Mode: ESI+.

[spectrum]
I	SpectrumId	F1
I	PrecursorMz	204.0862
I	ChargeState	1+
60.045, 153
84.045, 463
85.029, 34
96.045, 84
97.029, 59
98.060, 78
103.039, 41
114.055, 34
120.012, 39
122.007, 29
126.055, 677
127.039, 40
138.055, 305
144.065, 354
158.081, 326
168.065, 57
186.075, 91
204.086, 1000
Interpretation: The ion is C8H14NO5+. (p = 1.00). Observed at 90 s.
Assigned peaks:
  60.045 C2H6NO+
  84.045 C4H6NO+
  85.029 C4H5O2+
  96.045 C5H6NO+
  97.029 C5H5O2+
  98.060 C5H8NO+
  103.039 C4H7O3+
  114.055 C5H8NO2+ (loss of C3H6O3)
  126.055 C6H8NO2+ (loss of C2H6O3)
  127.039 C6H7O3+ (loss of C2H7NO2)
  138.055 C7H8NO2+ (loss of CH6O3)
  144.065 C6H10NO3+ (loss of C2H4O2)
  158.081 C7H12NO3+ (loss of CH2O2)
  168.065 C8H10NO3+ (loss of 2 H2O)
  186.075 C8H12NO4+ (loss of H2O)
  204.086 precursor

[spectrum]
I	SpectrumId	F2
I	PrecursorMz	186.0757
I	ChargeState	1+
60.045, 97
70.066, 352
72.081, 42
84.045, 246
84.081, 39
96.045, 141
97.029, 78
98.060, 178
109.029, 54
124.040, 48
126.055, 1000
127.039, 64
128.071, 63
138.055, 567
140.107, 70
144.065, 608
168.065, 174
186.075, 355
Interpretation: The ion is C8H12NO4+. (p = 1.00). Observed at 104 s.
Assigned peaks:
  60.045 C2H6NO+
  70.066 C4H8N+
  72.081 C4H10N+
  84.045 C4H6NO+
  96.045 C5H6NO+ (loss of C3H6O3)
  97.029 C5H5O2+ (loss of C3H7NO2)
  98.060 C5H8NO+ (loss of C3H4O3)
  109.029 C6H5O2+ (loss of C2H7NO2)
  124.040 C6H6NO2+ (loss of C2H6O2)
  126.055 C6H8NO2+ (loss of C2H4O2)
  127.039 C6H7O3+ (loss of C2H5NO)
  128.071 C6H10NO2+ (loss of C2H2O2)
  138.055 C7H8NO2+ (loss of CH4O2)
  144.065 C6H10NO3+ (loss of C2H2O)
  168.065 C8H10NO3+ (loss of H2O)
  186.075 precursor

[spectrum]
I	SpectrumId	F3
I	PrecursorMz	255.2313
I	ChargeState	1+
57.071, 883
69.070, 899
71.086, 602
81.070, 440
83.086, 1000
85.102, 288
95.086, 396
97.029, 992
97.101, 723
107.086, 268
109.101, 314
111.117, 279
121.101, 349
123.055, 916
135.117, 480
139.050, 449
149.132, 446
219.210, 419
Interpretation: The ion is C16H31O2+. Likely class: Fatty Acyls. (p = 1.00). Observed at 116 s.
Assigned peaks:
  57.071 C4H9+
  69.070 C5H9+
  71.086 C5H11+
  81.070 C6H9+
  83.086 C6H11+
  85.102 C6H13+
  95.086 C7H11+
  97.101 C7H13+
  107.086 C8H11+
  109.101 C8H13+
  111.117 C8H15+
  121.101 C9H13+
  135.117 C10H15+
  219.210 C16H27+ (loss of 2 H2O)

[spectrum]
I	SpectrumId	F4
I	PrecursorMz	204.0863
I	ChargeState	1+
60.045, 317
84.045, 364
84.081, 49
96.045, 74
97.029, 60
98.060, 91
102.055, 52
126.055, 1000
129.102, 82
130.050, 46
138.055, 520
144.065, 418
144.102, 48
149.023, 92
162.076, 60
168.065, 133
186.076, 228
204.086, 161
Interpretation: The ion is C8H14NO5+. Likely class: Organooxygen compounds. (p = 1.00). Observed at 119 s.
Assigned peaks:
  60.045 C2H6NO+
  84.045 C4H6NO+
  84.081 C5H10N+
  96.045 C5H6NO+
  97.029 C5H5O2+
  98.060 C5H8NO+
  102.055 C4H8NO2+
  126.055 C6H8NO2+ (loss of C2H6O3)
  130.050 C5H8NO3+ (loss of C3H6O2)
  138.055 C7H8NO2+ (loss of CH6O3)
  144.065 C6H10NO3+ (loss of C2H4O2)
  162.076 C6H12NO4+ (loss of C2H2O)
  168.065 C8H10NO3+ (loss of 2 H2O)
  186.076 C8H12NO4+ (loss of H2O)
  204.086 precursor

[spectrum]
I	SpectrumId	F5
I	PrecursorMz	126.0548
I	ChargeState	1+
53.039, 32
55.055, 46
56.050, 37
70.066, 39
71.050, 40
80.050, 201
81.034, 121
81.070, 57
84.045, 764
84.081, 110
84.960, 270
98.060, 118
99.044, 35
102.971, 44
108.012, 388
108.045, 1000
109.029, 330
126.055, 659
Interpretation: The ion is C6H8NO2+. Possibly formed in the source. (p = 1.00). Observed at 120 s.
Assigned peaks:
  55.055 C4H7+ (loss of C2HNO2)
  80.050 C5H6N+ (loss of CH2O2)
  81.034 C5H5O+ (loss of CH3NO)
  84.045 C4H6NO+ (loss of C2H2O)
  98.060 C5H8NO+ (loss of CO)
  108.045 C6H6NO+ (loss of H2O)
  109.029 C6H5O2+ (loss of NH3)
  126.055 precursor

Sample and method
Organism or sample type: Mus musculus
Treatment: high-fat diet
Project: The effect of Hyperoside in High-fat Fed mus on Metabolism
